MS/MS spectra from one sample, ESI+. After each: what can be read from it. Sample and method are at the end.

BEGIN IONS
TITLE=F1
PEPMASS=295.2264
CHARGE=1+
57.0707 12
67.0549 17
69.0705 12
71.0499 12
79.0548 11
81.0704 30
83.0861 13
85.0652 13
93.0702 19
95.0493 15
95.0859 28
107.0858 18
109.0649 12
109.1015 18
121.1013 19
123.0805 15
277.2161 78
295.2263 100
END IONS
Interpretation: The ion is C18H31O3+. (p = 1.00). It comes off at 2.5 min.

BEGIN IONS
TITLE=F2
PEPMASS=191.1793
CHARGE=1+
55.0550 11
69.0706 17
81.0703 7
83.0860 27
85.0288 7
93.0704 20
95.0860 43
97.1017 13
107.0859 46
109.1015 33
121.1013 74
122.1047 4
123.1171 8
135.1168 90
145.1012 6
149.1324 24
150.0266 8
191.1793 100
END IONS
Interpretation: Assigned ions: 135.1168 C10H15+, 121.1013 C9H13+, 107.0859 C8H11+. The ion is C14H23+. (p = 1.00). It comes off at 2.5 min.

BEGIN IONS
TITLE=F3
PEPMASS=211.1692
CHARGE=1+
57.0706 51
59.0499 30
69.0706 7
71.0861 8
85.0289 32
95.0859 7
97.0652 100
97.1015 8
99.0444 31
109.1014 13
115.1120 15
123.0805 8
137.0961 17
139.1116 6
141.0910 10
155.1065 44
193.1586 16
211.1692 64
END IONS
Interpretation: Fragment formulas: 155.1065 C9H15O2+, 97.0652 C6H9O+, 85.0289 C4H5O2+, 57.0706 C4H9+. Likely formula C13H22O2 ([M+H]+, ion C13H23O2+). (p = 0.92). It comes off at 2.5 min.
Structure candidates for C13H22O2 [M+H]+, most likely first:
  2-heptyl-6-methyl-2,3-dihydropyran-4-one, CCCCCCCC1CC(=O)C=C(C)O1, p=22%
  Cepanone, CCCCCCCCC1OC(C)=CC1=O, p=16%
  not listed, p=62%

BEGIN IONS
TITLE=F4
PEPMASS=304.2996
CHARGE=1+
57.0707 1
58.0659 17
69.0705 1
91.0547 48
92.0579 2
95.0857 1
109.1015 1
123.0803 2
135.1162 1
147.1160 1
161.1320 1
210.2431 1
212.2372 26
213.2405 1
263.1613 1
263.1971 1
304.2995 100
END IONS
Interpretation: Main product ions: 212.2372 C14H30N+, 91.0547 C7H7+. Benzododecinium, CCCCCCCCCCCC[N+](C)(C)Cc1ccccc1 or a close isomer (C21H38N, [M]+). Likely class: Benzene and substituted derivatives. (p = 0.95). It comes off at 2.5 min.
Structure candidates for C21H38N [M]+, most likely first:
  Benzododecinium, CCCCCCCCCCCC[N+](C)(C)Cc1ccccc1, p=48%
  not listed, p=52%

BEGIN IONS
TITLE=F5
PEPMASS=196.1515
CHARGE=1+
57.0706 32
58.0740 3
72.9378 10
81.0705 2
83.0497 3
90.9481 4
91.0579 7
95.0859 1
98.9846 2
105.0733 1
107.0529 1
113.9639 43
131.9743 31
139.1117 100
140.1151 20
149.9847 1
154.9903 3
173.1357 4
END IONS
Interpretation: Unknown. It comes off at 2.5 min.

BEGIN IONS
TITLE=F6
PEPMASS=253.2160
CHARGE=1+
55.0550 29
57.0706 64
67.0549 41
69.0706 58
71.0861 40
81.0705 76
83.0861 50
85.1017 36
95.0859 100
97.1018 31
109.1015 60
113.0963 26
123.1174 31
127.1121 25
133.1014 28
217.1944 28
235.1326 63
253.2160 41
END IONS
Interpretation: The ion is C16H29O2+. Likely class: Fatty Acyls. (p = 1.00). It comes off at 2.6 min.

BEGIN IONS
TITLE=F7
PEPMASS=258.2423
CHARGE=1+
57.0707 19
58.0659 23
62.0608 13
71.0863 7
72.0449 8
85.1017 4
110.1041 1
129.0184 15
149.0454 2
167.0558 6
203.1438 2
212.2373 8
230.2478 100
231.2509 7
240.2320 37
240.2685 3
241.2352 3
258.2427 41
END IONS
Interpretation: Likely formula C15H31NO2 ([M+H]+, ion C15H32NO2+). Likely class: Carboxylic acids and derivatives. (p = 0.92). It comes off at 2.6 min.
Structure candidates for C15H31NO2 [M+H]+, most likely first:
  CCCCCCCCCCCCN(C=O)CCO (in silico), p=20%
  not listed, p=80%

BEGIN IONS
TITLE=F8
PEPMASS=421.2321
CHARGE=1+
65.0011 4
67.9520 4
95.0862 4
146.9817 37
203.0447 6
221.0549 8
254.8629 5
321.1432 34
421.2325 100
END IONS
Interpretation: Likely formula C18H39O7P ([M+Na]+, ion C18H39NaO7P+). Likely class: Organic phosphoric acids and derivatives. (p = 0.99). It comes off at 2.6 min.

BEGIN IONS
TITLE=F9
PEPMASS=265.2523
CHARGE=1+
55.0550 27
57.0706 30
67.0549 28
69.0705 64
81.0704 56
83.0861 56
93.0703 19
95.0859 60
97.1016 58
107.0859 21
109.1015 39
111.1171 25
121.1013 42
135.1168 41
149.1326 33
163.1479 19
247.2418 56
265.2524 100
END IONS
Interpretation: The ion is C18H33O+. Likely class: Fatty Acyls. (p = 1.00). It comes off at 2.6 min.

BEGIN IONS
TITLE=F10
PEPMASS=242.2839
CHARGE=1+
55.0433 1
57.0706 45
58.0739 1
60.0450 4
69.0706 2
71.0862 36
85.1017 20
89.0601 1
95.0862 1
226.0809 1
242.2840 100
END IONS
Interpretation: Fragments: 85.1017 C6H13+, 71.0862 C5H11+, 57.0706 C4H9+. The ion is C16H36N+. (p = 1.00). It comes off at 2.6 min.

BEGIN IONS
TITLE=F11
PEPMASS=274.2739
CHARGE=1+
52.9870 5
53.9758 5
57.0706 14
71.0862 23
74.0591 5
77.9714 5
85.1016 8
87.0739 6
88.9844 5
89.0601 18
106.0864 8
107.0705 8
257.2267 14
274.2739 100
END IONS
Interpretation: The ion is C16H36NO2+. Likely class: Fatty Acyls. (p = 0.99). It comes off at 2.7 min.
Structure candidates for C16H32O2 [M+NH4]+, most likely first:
  Dodecyl isobutyrate, CCCCCCCCCCCCOC(=O)C(C)C, p=28%
  Dodecyl butyrate, CCCCCCCCCCCCOC(=O)CCC, p=10%
  not listed, p=62%

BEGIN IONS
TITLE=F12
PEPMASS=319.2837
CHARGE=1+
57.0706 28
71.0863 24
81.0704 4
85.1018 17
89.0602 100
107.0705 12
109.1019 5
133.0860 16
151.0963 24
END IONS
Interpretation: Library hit: Triethylene Glycol Monododecyl Ether; C18H38O4; [M+H]+; O(CCOCCO)CCOCCCCCCCCCCCC. Chain isomers are possible. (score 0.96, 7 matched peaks). It comes off at 2.7 min.

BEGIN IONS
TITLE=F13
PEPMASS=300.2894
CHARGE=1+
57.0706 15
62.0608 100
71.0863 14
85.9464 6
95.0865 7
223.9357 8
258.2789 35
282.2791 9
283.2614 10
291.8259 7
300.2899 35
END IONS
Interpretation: Level 3: NAE 16:0 | C18H37NO2 | [M+H]+. It comes off at 2.7 min.

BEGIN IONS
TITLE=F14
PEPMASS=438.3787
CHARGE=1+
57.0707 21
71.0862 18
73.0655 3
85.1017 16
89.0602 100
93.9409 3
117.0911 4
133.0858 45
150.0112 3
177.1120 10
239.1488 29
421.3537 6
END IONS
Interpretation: Likely formula C23H48O6 ([M+NH4]+, ion C23H52NO6+). Likely class: Organooxygen compounds. (p = 0.98). It comes off at 2.7 min.
Structure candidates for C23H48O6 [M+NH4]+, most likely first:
  2-[2-[2-[2-(2-tridecoxyethoxy)ethoxy]ethoxy]ethoxy]ethanol, CCCCCCCCCCCCCOCCOCCOCCOCCOCCO, p=30%
  not listed, p=70%

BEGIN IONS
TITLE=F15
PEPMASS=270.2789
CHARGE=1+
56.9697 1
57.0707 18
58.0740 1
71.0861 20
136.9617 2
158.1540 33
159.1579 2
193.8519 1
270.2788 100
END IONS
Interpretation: Likely formula C17H35NO ([M+H]+, ion C17H36NO+). (p = 0.97). It comes off at 2.8 min.
Structure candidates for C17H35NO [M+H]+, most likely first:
  N,N-bis(2-ethylhexyl)formamide, CCCCC(CC)CN(C=O)CC(CC)CCCC, p=15%
  N,N-dioctylformamide, CCCCCCCCN(C=O)CCCCCCCC, p=6%
  N-octylnonanamide, CCCCCCCCNC(=O)CCCCCCCC, p=4%
  not listed, p=75%

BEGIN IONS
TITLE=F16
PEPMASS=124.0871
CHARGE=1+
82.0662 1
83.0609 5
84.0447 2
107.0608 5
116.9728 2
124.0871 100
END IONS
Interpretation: The ion is C6H10N3+. Likely class: Diazines. (p = 1.00). It comes off at 5.5 min.

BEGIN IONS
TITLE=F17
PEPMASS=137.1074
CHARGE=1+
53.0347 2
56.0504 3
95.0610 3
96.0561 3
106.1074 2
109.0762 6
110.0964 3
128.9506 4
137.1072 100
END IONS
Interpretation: Likely formula C8H12N2 ([M+H]+, ion C8H13N2+). (p = 0.99). It comes off at 5.7 min.
Structure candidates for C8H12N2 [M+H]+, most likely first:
  2-ethyl-3,5-dimethylpyrazine, CCc1ncc(C)nc1C, p=44%
  2-Methyl-3-propylpyrazine, CCCc1nccnc1C, p=6%
  2-cyclobutyl-1-methylimidazole, Cn1ccnc1C1CCC1, p=6%
  not listed, p=44%

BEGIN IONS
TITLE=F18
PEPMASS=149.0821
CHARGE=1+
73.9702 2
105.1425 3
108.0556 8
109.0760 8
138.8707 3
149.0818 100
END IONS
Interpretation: The ion is C7H9N4+. (p = 0.99). It comes off at 5.7 min.

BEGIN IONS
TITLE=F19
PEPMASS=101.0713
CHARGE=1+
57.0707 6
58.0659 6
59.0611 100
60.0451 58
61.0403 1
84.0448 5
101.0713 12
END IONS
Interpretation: Peaks explained: 84.0448 C4H6NO+, 60.0451 C2H6NO+, 59.0611 C2H7N2+, 58.0659 C3H8N+. The ion is C4H9N2O+. Likely class: Carboxylic acids and derivatives. (p = 1.00). It comes off at 5.7 min.

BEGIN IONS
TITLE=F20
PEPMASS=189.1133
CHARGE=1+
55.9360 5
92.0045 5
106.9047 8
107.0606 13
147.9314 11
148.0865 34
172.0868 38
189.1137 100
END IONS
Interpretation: The ion is C10H13N4+. (p = 1.00). It comes off at 5.8 min.

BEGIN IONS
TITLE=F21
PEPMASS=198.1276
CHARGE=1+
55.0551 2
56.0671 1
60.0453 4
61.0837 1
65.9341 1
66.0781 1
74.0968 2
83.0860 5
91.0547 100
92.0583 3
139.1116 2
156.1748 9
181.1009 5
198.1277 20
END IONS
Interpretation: The ion is C14H16N+. (p = 1.00). It comes off at 5.8 min.

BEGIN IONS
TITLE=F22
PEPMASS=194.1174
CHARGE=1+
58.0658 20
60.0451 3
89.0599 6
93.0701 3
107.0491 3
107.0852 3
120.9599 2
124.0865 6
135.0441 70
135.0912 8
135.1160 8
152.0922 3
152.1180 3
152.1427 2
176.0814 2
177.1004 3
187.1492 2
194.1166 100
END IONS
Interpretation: The ion is C11H16NO2+. (p = 1.00). It comes off at 5.8 min.
Structure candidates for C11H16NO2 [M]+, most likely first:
  (4-carboxyphenyl)methyl-trimethylazanium, C[N+](C)(C)Cc1ccc(C(=O)O)cc1, p=21%
  not listed, p=79%

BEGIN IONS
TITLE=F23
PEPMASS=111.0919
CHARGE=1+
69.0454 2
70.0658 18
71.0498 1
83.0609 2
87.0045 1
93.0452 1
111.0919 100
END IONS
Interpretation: Assigned ions: 83.0609 C4H7N2+, 70.0658 C4H8N+, 69.0454 C3H5N2+. The ion is C6H11N2+. (p = 1.00). It comes off at 5.8 min.

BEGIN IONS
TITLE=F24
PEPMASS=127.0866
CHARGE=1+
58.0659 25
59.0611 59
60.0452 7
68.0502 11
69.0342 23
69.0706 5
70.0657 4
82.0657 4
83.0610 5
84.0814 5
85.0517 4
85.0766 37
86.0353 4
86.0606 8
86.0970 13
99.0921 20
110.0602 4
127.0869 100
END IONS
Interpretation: Likely formula C6H10N2O ([M+H]+, ion C6H11N2O+). (p = 0.90). It comes off at 5.8 min.
Structure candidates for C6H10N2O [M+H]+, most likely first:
  2,4-dimethyl-4,5-dihydro-1H-pyrimidin-6-one, CC1=NC(C)CC(=O)N1, p=27%
  2-methyl-1,4,5,6-tetrahydro-1,3-diazepin-7-one, CC1=NCCCC(=O)N1, p=6%
  not listed, p=67%

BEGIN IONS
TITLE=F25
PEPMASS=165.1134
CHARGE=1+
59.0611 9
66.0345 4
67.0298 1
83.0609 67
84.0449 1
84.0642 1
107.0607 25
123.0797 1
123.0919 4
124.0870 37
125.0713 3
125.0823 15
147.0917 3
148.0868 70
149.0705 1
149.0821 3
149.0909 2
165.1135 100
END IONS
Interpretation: The ion is C8H13N4+. (p = 1.00). It comes off at 5.9 min.

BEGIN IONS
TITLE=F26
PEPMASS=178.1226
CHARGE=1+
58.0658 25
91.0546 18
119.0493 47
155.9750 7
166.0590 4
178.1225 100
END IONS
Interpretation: The ion is C11H16NO+. (p = 1.00). It comes off at 9.8 min.
Structure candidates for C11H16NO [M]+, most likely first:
  (3-formylphenyl)methyl-trimethylazanium, C[N+](C)(C)Cc1cccc(C=O)c1, p=19%
  (2-formylphenyl)methyl-trimethylazanium, C[N+](C)(C)Cc1ccccc1C=O, p=19%
  trimethyl(phenacyl)azanium, C[N+](C)(C)CC(=O)c1ccccc1, p=16%
  (4-formylphenyl)methyl-trimethylazanium, C[N+](C)(C)Cc1ccc(C=O)cc1, p=4%
  not listed, p=42%

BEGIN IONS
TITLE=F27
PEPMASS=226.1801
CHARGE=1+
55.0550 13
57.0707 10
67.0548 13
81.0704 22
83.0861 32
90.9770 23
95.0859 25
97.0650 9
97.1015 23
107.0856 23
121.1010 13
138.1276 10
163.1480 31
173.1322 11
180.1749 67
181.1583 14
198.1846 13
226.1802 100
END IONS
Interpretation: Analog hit: FA 13:1;O2 | [M+H-H2O]+ | delta -0.9840 | +HN -O. That gives C13H24NO2+. Likely change: O replaced by NH (such as acid to amide). The scaffold is a hypothesis. It comes off at 10.2 min.

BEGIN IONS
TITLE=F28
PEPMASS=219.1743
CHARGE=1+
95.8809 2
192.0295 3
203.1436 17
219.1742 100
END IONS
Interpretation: The ion is C15H23O+. (p = 0.98). It comes off at 10.2 min.

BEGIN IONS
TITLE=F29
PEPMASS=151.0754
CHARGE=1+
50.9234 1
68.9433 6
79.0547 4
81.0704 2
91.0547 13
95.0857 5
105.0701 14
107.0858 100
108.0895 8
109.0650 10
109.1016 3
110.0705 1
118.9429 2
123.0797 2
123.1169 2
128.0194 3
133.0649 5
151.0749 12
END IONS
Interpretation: Likely formula C9H10O2 ([M+H]+, ion C9H11O2+). Likely class: Benzene and substituted derivatives. (p = 0.97). It comes off at 10.3 min.
Structure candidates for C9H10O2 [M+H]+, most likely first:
  3,4-Dimethylbenzoic acid, Cc1ccc(C(=O)O)cc1C, p=12%
  Hydrocinnamic acid, O=C(O)CCc1ccccc1, p=9%
  3,5-dimethylbenzoic acid, Cc1cc(C)cc(C(=O)O)c1, p=8%
  2,3-dimethylbenzoic acid, Cc1cccc(C(=O)O)c1C, p=7%
  2,4-dimethylbenzoic acid, Cc1ccc(C(=O)O)c(C)c1, p=5%
  not listed, p=59%

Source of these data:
Organism listed for the study: Rattus norvegicus
MS platform: Q Exactive
This injection: method: wash method
Dataset: ONR Primary - Stool and Plasma
